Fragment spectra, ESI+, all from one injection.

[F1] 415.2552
415.256/100 precursor
133.086/91 C6H13O3+
177.112/56 C8H17O4+
89.060/52 C4H9O2+
221.141/9 C10H21O5+
283.178/9 C12H27O7+
371.226/7
327.201/7 C14H31O8+
265.164/6 C12H25O6+
397.246/3 C18H37O9+
239.150/3 C10H23O6+
327.216/3
131.070/3 C6H11O3+
371.245/3
87.046/2
Annotation: Nonaethylene glycol, C18H38O10, [M+H]+, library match (level 2). SMILES C(COCCOCCO)OCCOCCOCCOCCOCCOCCO Regioisomers cannot be ruled out by MS2. Belongs to Organic oxygen compounds > Organooxygen compounds. Retention 11.8 min.

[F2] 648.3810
631.352/100 C28H55O15+
133.086/25 C6H13O3+
177.111/16
155.069/15
89.061/13 C4H9O2+
305.163/9 C14H25O7+
648.382/8 precursor
331.176/8 C16H27O7+
287.149/8 C14H23O6+
173.076/8
393.211/7
349.193/7
199.102/6
243.125/6 C12H19O5+
261.130/6 C19H17O+
221.141/5 C10H21O5+
587.318/5
543.295/5
239.144/5 C17H19O+
175.099/5
525.274/5
217.103/5 C17H13+
Annotation: C28H58NO15+; most likely C28H54O15 as [M+NH4]+. No structure assigned. Retention 12.8 min.
Candidates for C28H54O15 [M+NH4]+, with the chance of each: OCCOCCOCCOCCOCCOCCOC1COC2C(OCCOCCOCCOCCOCCO)COC12 (in silico), p=0.08 | O=C(O)CCCCC(=O)OCCOCCOCCOCCOCCOCCOCCOCCOCCOCCOCCO, p=0.05 | none of these, p=0.87

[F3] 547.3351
133.086/100 C6H13O3+
89.060/58 C4H9O2+
177.115/50
547.328/24
87.045/11 C4H7O2+
175.098/11 C8H15O4+
221.144/10
265.168/9 C12H25O6+
353.221/7 C16H33O8+
131.070/7 C6H11O3+
503.289/6
503.319/4
219.131/4
233.782/3
179.129/3
Annotation: Ion formula C24H51O13+; adduct and structure open. Likely class: Organooxygen compounds. Retention 12.6 min.

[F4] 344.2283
327.202/100 C14H31O8+
133.086/21 C6H13O3+
177.111/13
89.060/9 C4H9O2+
344.228/5 precursor
283.176/5 C12H27O7+
221.138/4
239.149/3
Annotation: C14H30O8, seen as [M+NH4]+; assigned to heptaethylene glycol, OCCOCCOCCOCCOCCOCCOCCO. Likely class: Organooxygen compounds. Retention 11.0 min.
Candidates for C14H30O8 [M+NH4]+, with the chance of each: heptaethylene glycol, OCCOCCOCCOCCOCCOCCOCCO, p=0.97 | none of these, p=0.03

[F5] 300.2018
283.177/100 C12H27O7+
133.086/15 C6H13O3+
177.111/11
89.060/7 C4H9O2+
284.053/4
239.151/3
300.203/3 precursor
195.124/3
Annotation: C12H26O7, seen as [M+NH4]+; assigned to Hexaethylene glycol, OCCOCCOCCOCCOCCOCCO. Likely class: Organooxygen compounds. Retention 10.5 min.
Candidates for C12H26O7 [M+NH4]+, with the chance of each: Hexaethylene glycol, OCCOCCOCCOCCOCCOCCO, p=0.95 | none of these, p=0.05

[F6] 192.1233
157.087/100 C8H13O3+
175.097/41 C8H15O4+
192.121/11
146.007/8
146.982/4
157.064/3
111.082/3
83.086/2
175.070/2
Annotation: Ion formula C8H18NO4+; adduct and structure open. Retention 12.0 min.

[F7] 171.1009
171.103/100 precursor
125.096/99 C8H13O+
97.102/47 C7H13+
83.085/14 C6H11+
107.087/10 C8H11+
153.092/9 C9H13O2+
135.079/9
55.058/9
143.107/7 C8H15O2+
83.053/4
81.072/4
67.056/4
93.071/4
69.034/4
79.057/3
69.073/2
Annotation: Ion formula C9H15O3+; adduct and structure open. Retention 13.2 min.

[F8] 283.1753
283.177/100 precursor
133.086/41 C6H13O3+
89.061/27 C4H9O2+
177.112/23 C8H17O4+
239.151/7 C10H23O6+
195.124/5 C8H19O5+
221.139/2
267.005/2
265.167/1
151.098/1 C6H15O4+
Annotation: Neutral formula C12H26O7 ([M+H]+); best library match Hexaethylene glycol, SMILES OCCOCCOCCOCCOCCOCCO. Stereochemistry is not determined. Belongs to Organooxygen compounds. Possibly an in-source product of F5. Retention 10.5 min.

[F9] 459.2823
133.085/100 C6H13O3+
459.279/55 precursor
89.060/52 C4H9O2+
177.112/50 C8H17O4+
415.266/14
221.137/12
371.230/8 C16H35O9+
265.168/6
281.049/5
283.184/5
441.796/4
175.097/4 C8H15O4+
353.214/4
87.046/4 C4H7O2+
131.070/3 C6H11O3+
239.149/3 C10H23O6+
117.091/2 C6H13O2+
309.183/2
147.063/2
223.165/2
207.030/2
179.129/2
Annotation: C20H42O11, [M+H]+: decaethylene glycol or an isomer (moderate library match). OCCOCCOCCOCCOCCOCCOCCOCCOCCOCCO. (Organooxygen compounds). Retention 12.1 min.

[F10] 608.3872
591.363/100 C26H55O14+
133.087/68 C6H13O3+
177.115/37
89.060/35 C4H9O2+
503.306/15 C22H47O12+
221.139/11 C10H21O5+
353.220/7
265.163/7
547.362/7
223.147/7
309.198/6
131.071/6 C6H11O3+
573.348/5 C26H53O13+
239.154/5
175.092/5
397.242/5
87.048/4
267.178/4
327.202/2
Annotation: Ion formula C26H58NO14+; adduct and structure open. Likely class: Organooxygen compounds. Retention 12.9 min.

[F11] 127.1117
109.102/100 C8H13+
127.111/72 precursor
67.055/5 C5H7+
57.072/4
81.069/4
69.071/4
109.065/3
85.065/3
71.050/2
Annotation: Ion formula C8H15O+; adduct and structure open. Retention 12.1 min.

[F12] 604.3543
587.331/100 C26H51O14+
133.087/23 C6H13O3+
155.072/14 C8H11O3+
177.113/11 C8H17O4+
89.061/11 C4H9O2+
305.162/10 C14H25O7+
349.190/9
287.152/8 C14H23O6+
604.355/8 precursor
499.281/7
173.080/7
543.310/6
199.096/6 C10H15O4+
261.134/5 C12H21O6+
99.045/4 C5H7O2+
243.123/4 C12H19O5+
217.111/4
239.151/4 C10H23O6+
195.124/3
283.185/3
393.211/3
219.123/3
Annotation: C26H54NO14+; most likely C26H50O14 as [M+NH4]+. No structure assigned. Retention 12.6 min.

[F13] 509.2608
376.187/100 C19H26N3O5+
235.107/15 C12H15N2O3+
86.097/11 C5H12N+
263.102/5 C13H15N2O4+
247.169/4
175.088/2
Annotation: C24H37N4O8+; most likely C24H36N4O8 as [M+H]+. No structure assigned. Likely class: Polypeptides. Retention 13.1 min.

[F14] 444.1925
444.193/100 precursor
214.130/27 C8H16N5O2+
427.163/22 C18H27N4O6S+
213.061/4
324.138/3
149.097/3 C10H13O+
169.108/3 C7H13N4O+
197.101/3 C11H17OS+
215.114/3 C8H15N4O3+
186.134/3 C7H16N5O+
272.107/3 C11H18N3O3S+
369.154/2
294.085/2 C11H12N5O5+
165.089/2 C5H13N2O4+
173.090/1
70.067/1
387.181/1
112.088/1 C5H10N3+
277.059/1
190.115/1
185.110/1
196.120/1
Annotation: C18H30N5O6S+; most likely C18H29N5O6S as [M+H]+. No structure assigned. Likely class: Carboxylic acids and derivatives. Retention 13.0 min.

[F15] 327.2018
327.203/100 precursor
133.086/49 C6H13O3+
89.061/29 C4H9O2+
177.112/28 C8H17O4+
283.177/8 C12H27O7+
239.151/6 C10H23O6+
221.140/6 C10H21O5+
195.125/2
174.991/1
98.985/1
251.003/1
309.195/1
Annotation: Ion formula C14H31O8+; adduct and structure open. Likely class: Organooxygen compounds. Retention 11.0 min.

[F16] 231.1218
231.122/100 precursor
213.112/43 C11H17O4+
157.085/25 C8H13O3+
171.102/17 C9H15O3+
129.055/14 C6H9O3+
189.991/12
173.014/7
143.958/6
139.076/5 C8H11O2+
143.144/5 C9H19O+
143.107/5 C8H15O2+
213.041/4
167.107/4 C10H15O2+
83.087/4 C6H11+
167.070/4 C9H11O3+
188.990/4
111.080/4 C7H11O+
185.117/3 C10H17O3+
195.102/3 C11H15O3+
214.091/3
160.955/3
158.025/3
Annotation: Formula C11H18O5 ([M+H]+), rings plus double bonds: 3. No structure assigned. Retention 11.9 min.

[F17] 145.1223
109.101/100 C8H13+
145.122/84 precursor
127.110/47
75.027/9
103.075/5 C5H11O2+
57.072/4
67.056/4
98.985/4
69.072/3
131.956/3
71.048/3
127.133/3
57.036/3
117.091/3
87.043/2
Annotation: Ion formula C8H17O2+; adduct and structure open. Another ion of the same compound would help confirm this. Retention 12.1 min.

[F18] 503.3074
133.087/100 C6H13O3+
89.061/59 C4H9O2+
177.113/49 C8H17O4+
503.308/38 precursor
221.137/13
265.163/8
175.095/6
131.071/6 C6H11O3+
415.256/6
459.275/5
87.046/5 C4H7O2+
283.179/5
371.228/4
309.186/3
239.151/3 C10H23O6+
353.220/3
341.019/2
Annotation: Neutral formula C22H46O12 ([M+H]+); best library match undecaethylene glycol, SMILES OCCOCCOCCOCCOCCOCCOCCOCCOCCOCCOCCO. Belongs to Organic oxygen compounds / Organooxygen compounds. Retention 12.4 min.

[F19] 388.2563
371.229/100 C16H35O9+
133.085/25 C6H13O3+
177.112/18 C8H17O4+
89.060/11 C4H9O2+
388.255/7 precursor
327.202/5 C14H31O8+
355.072/5
221.139/5
283.176/4
265.165/3
Annotation: C16H34O9, seen as [M+NH4]+; assigned to Octaethylene glycol, OCCOCCOCCOCCOCCOCCOCCOCCO. Likely class: Organooxygen compounds. Retention 11.4 min.
Candidates for C16H34O9 [M+NH4]+, with the chance of each: Octaethylene glycol, OCCOCCOCCOCCOCCOCCOCCOCCO, p=0.91 | none of these, p=0.09

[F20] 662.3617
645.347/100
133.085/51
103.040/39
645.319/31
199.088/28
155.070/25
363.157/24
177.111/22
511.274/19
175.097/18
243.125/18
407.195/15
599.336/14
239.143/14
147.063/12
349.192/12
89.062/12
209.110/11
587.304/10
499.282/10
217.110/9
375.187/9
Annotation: Not annotated. Retention 13.0 min.

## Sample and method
MS platform: TripleTOF 5600
Run type: blank
Method: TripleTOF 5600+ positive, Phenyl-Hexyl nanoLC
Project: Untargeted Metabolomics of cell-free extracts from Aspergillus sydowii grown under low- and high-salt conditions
